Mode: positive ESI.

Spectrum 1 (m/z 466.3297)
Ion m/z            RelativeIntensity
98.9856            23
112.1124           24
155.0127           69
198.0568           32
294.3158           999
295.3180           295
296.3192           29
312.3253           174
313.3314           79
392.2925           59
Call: Ion C23H49NO6P+, likely [M+H]+ of C23H48NO6P; structure open. Class: Glycerophospholipids. RT 7.0 min.
Ranked candidates for C23H48NO6P [M+H]+: CCCCCCCCC=CCCCCCCCCNCCOP(=O)(O)OCC(O)CO (in silico) (9%); something else (91%)
Peak assignments: 294.3158 = C20H40N+; 312.3253 = C20H42NO+; 392.2925 = C20H43NO4P+ (C3H6O2 lost)

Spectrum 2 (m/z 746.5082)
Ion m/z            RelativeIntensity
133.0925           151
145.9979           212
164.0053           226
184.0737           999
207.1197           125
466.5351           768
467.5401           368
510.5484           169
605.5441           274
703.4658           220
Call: The ion is C41H74NNaO7P+. Class: Glycerophospholipids. This ion alone may not settle the call. RT 10.4 min.
Peak assignments: 145.9979 = C2H6NNaO3P+; 466.5351 = C32H68N+; 703.4658 = C39H69NaO7P+ (C2H5N lost)

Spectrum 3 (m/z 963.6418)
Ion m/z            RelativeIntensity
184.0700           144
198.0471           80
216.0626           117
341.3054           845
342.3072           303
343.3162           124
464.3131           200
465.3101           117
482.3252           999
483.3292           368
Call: The ion is C46H97N2O14P2+. Class: Glycerophospholipids. RT 6.7 min.
Peak assignments: 216.0626 = C5H15NO6P+

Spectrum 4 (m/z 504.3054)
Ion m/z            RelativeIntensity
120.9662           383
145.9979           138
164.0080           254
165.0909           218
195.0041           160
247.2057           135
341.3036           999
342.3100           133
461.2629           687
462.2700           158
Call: The ion is C23H48NNaO7P+. Class: Glycerophospholipids. RT 6.7 min.
Peak assignments: 145.9979 = C2H6NNaO3P+; 164.0080 = C2H8NNaO4P+; 165.0909 = C10H13O2+; 247.2057 = C17H27O+; 341.3036 = C21H41O3+; 461.2629 = C21H43NaO7P+ (C2H5N lost)

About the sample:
Organism listed for the study: Pseudomonas aeruginosa group
Acquired on: maXis
This injection: setting: pH 7.5; health: cystic fibrosis; material: sputum culture in artificial CF medium
Data set: WinCF pH Experiments
MassIVE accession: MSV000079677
